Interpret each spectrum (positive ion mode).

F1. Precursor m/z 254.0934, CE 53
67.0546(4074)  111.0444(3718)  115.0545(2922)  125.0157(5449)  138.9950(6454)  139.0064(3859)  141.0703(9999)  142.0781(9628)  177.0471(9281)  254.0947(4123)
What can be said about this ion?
Best ion formula, uncertain: C13H17ClNO2+. Confidence 0.74. tR 1.0 min.
Assigned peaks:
  254.0947: C13H17ClNO2+ (precursor)
  177.0471: C11H10Cl+ loss of C2H7NO2
  142.0781: C11H10+•
  141.0703: C11H9+
  138.9950: C7H4ClO+
  125.0157: C7H6Cl+
  115.0545: C9H7+
  111.0444: C6H7O2+
  67.0546: C5H7+

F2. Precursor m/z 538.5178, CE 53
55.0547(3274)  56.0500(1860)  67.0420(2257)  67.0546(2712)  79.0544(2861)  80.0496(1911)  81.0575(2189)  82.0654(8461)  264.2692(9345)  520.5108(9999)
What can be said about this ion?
Ion C34H68NO3+, likely [M+H]+ of C34H67NO3; structure open. Class: Sphingolipids. Confidence 1.00. tR 1.0 min.
Assigned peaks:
  520.5108: C34H66NO2+ loss of H2O
  264.2692: C18H34N+
  82.0654: C5H8N+
  80.0496: C5H6N+
  79.0544: C6H7+
  67.0546: C5H7+
  56.0500: C3H6N+
  55.0547: C4H7+

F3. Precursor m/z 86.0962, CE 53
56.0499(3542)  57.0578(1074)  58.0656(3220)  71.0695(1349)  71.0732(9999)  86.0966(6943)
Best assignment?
Composition C5H12N+; not identified further. Confidence 0.98. tR 0.2 min.
Assigned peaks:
  86.0966: C5H12N+ (precursor)
  58.0656: C3H8N+ loss of C2H4
  56.0499: C3H6N+ loss of C2H6
Ranked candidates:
  N,N-dimethylcyclopropanamine, CN(C)C1CC1 as [M+H]+, p=7%
  1,1,2-trimethylaziridin-1-ium, CC1C[N+]1(C)C as [M]+, p=3%
  1-ethyl-2-methylaziridine, CCN1CC1C as [M+H]+, p=3%
  not listed, p=87%

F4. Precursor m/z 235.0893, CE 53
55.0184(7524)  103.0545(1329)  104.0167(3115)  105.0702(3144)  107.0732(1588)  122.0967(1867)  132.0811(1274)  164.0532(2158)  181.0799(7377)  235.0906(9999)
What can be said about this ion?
Ion C12H15N2OS+, likely [M+H]+ of C12H14N2OS; structure open. Class: Benzene and substituted derivatives. Confidence 0.95. tR 0.9 min.
Assigned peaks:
  235.0906: C12H15N2OS+ (precursor)
  181.0799: C9H13N2S+ loss of C3H2O
  164.0532: C9H10NS+ loss of C3H5NO
  132.0811: C9H10N+
  122.0967: C8H12N+
  107.0732: C7H9N+•
  105.0702: C8H9+
  104.0167: C3H6NOS+
  103.0545: C8H7+
  55.0184: C3H3O+
Ranked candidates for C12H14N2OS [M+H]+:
  2-(2,6-dimethylphenyl)imino-1,3-thiazinan-4-one, Cc1cccc(C)c1N=C1NC(=O)CCS1, p=49%
  2-(2,4-dimethylphenyl)imino-1,3-thiazinan-4-one, Cc1ccc(N=C2NC(=O)CCS2)c(C)c1, p=13%
  not listed, p=38%

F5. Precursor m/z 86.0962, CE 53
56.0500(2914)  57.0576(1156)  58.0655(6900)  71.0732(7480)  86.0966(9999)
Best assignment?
Composition C5H12N+; not identified further. Class: Organonitrogen compounds. Confidence 1.00. tR 0.5 min.
Assigned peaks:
  86.0966: C5H12N+ (precursor)
  58.0655: C3H8N+ loss of C2H4
  56.0500: C3H6N+ loss of C2H6

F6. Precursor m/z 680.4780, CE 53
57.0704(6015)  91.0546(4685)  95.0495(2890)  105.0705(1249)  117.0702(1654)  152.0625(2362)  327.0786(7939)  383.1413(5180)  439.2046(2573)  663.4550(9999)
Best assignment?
Composition C42H67NO4P+; not identified further. Class: Organic phosphoric acids and derivatives. Confidence 0.92. tR 0.9 min.
Assigned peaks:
  663.4550: C42H64O4P+ loss of NH3
  439.2046: C26H32O4P+
  383.1413: C22H24O4P+
  327.0786: C18H16O4P+
  117.0702: C9H9+
  105.0705: C8H9+
  95.0495: C6H7O+
  91.0546: C7H7+
  57.0704: C4H9+

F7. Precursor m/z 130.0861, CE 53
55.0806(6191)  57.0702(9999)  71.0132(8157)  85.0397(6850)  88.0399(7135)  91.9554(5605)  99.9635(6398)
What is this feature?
Composition C6H12NO2+; not identified further. Confidence 0.99. tR 0.1 min.
Assigned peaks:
  88.0399: C3H6NO2+ loss of C3H6
  71.0132: C3H3O2+ loss of C3H9N
  57.0702: C4H9+ loss of C2H3NO2

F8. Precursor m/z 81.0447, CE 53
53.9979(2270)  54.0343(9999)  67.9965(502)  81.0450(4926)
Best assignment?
Ion C4H5N2+, likely [M+H]+ of C4H4N2; structure open. Confidence 0.97. tR 0.8 min.
Assigned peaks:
  81.0450: C4H5N2+ (precursor)
  54.0343: C3H4N+ loss of HCN
Ranked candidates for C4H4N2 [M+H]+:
  Pyrimidine, c1cncnc1, p=41%
  Pyrazine, c1cnccn1, p=29%
  Pyridazine, c1ccnnc1, p=10%
  not listed, p=20%

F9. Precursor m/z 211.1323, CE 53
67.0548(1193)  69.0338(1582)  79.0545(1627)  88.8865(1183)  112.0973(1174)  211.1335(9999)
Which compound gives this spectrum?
Composition C12H19O3+; not identified further. Confidence 0.98. tR 0.7 min.
Assigned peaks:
  211.1335: C12H19O3+ (precursor)
  79.0545: C6H7+
  69.0338: C4H5O+
  67.0548: C5H7+

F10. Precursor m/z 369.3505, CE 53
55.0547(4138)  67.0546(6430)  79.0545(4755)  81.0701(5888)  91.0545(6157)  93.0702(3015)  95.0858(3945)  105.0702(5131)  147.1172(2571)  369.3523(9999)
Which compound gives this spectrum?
Composition C27H45+; not identified further. Confidence 0.98. tR 0.9 min.
Assigned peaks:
  369.3523: C27H45+ (precursor)
  147.1172: C11H15+
  105.0702: C8H9+
  95.0858: C7H11+
  93.0702: C7H9+
  91.0545: C7H7+
  81.0701: C6H9+
  79.0545: C6H7+
  67.0546: C5H7+
  55.0547: C4H7+

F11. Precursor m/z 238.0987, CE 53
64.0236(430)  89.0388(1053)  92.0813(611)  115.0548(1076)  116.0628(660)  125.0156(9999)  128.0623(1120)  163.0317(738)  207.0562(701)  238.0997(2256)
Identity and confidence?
Composition C13H17ClNO+; not identified further. Class: Benzene and substituted derivatives. Confidence 1.00. tR 0.8 min.
Assigned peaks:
  238.0997: C13H17ClNO+ (precursor)
  163.0317: C10H8Cl+ loss of C3H9NO
  128.0623: C10H8+•
  125.0156: C7H6Cl+
  115.0548: C9H7+
  89.0388: C7H5+

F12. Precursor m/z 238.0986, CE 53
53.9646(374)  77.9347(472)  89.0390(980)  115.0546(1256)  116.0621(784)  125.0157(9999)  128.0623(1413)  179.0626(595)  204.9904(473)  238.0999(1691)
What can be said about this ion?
Composition C13H17ClNO+; not identified further. Class: Benzene and substituted derivatives. Confidence 0.99. tR 0.4 min.
Assigned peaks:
  238.0999: C13H17ClNO+ (precursor)
  179.0626: C11H12Cl+ loss of C2H5NO
  128.0623: C10H8+•
  125.0157: C7H6Cl+
  115.0546: C9H7+
  89.0390: C7H5+

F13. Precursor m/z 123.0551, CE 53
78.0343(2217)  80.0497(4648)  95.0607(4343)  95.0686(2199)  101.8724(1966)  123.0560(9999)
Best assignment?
Ion C6H7N2O+, likely [M+H]+ of C6H6N2O; structure open. Confidence 1.00. tR 0.6 min.
Assigned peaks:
  123.0560: C6H7N2O+ (precursor)
  95.0607: C5H7N2+ loss of CO
  80.0497: C5H6N+ loss of HNCO
  78.0343: C5H4N+ loss of CH3NO
Ranked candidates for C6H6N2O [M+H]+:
  Nicotinamide, NC(=O)c1cccnc1, p=17%
  Isonicotinamide, NC(=O)c1ccncc1, p=13%
  N=C1C=CC(=NO)C=C1 (in silico), p=5%
  not listed, p=65%

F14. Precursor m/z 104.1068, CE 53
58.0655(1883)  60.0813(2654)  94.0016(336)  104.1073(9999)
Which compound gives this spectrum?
Composition C5H14NO+; not identified further. Class: Organonitrogen compounds. Confidence 1.00. tR 0.8 min.
Assigned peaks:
  104.1073: C5H14NO+ (precursor)
  60.0813: C3H10N+ loss of C2H4O
  58.0655: C3H8N+ loss of C2H6O

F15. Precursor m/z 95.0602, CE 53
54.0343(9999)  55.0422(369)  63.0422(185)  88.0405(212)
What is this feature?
Composition C5H7N2+; not identified further. Confidence 0.98. tR 0.8 min.
Assigned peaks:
  54.0343: C3H4N+ loss of C2H3N

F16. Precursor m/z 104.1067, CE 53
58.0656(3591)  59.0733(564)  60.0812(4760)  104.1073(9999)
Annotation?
Choline, C[N+](C)(C)CCO; C5H14NO, [M]+. No standard was run. Class: Organonitrogen compounds. Confidence 0.92. tR 0.5 min.
Assigned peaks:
  104.1073: C5H14NO+ (precursor)
  60.0812: C3H10N+ protonated trimethylamine
  58.0656: C3H8N+ dimethyliminium
Ranked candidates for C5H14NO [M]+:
  Choline, C[N+](C)(C)CCO, p=92%
  not listed, p=8%

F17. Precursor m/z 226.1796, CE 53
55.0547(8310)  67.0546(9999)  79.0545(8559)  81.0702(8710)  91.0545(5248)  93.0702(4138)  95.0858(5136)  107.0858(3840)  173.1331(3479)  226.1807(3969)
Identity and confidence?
Composition C13H24NO2+; not identified further. Confidence 1.00. tR 0.9 min.
Assigned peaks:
  226.1807: C13H24NO2+ (precursor)
  173.1331: C13H17+ loss of 2 H2O + NH3
  107.0858: C8H11+
  95.0858: C7H11+
  93.0702: C7H9+
  91.0545: C7H7+
  81.0702: C6H9+
  79.0545: C6H7+
  67.0546: C5H7+
  55.0547: C4H7+

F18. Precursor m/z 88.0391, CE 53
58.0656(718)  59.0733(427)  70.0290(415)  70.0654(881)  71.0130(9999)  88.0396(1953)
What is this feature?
Composition C3H6NO2+; not identified further. Confidence 1.00. tR 0.5 min.
Assigned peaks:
  88.0396: C3H6NO2+ (precursor)
  71.0130: C3H3O2+ loss of NH3
  70.0290: C3H4NO+ loss of H2O

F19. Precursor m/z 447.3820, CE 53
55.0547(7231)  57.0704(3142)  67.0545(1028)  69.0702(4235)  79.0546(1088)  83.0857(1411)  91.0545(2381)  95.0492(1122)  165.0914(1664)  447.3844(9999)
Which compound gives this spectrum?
Composition C29H51O3+; not identified further. Class: Prenol lipids. Confidence 1.00. tR 0.9 min.
Assigned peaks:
  447.3844: C29H51O3+ (precursor)
  165.0914: C10H13O2+
  95.0492: C6H7O+
  91.0545: C7H7+
  83.0857: C6H11+
  79.0546: C6H7+
  69.0702: C5H9+
  67.0545: C5H7+
  57.0704: C4H9+
  55.0547: C4H7+

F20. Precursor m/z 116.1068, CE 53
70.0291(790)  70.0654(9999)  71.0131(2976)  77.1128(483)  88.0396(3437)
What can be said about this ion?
Composition C6H14NO+; not identified further. Confidence 1.00. tR 0.4 min.
Assigned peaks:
  70.0654: C4H8N+ loss of C2H6O

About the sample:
Organism: Rattus norvegicus
Acquired on: Thermo Q Exactive Orbitrap
Health: control (group housed)
Material: serum
Time: 3 weeks treatment
Treatment: vehicle (saline)
This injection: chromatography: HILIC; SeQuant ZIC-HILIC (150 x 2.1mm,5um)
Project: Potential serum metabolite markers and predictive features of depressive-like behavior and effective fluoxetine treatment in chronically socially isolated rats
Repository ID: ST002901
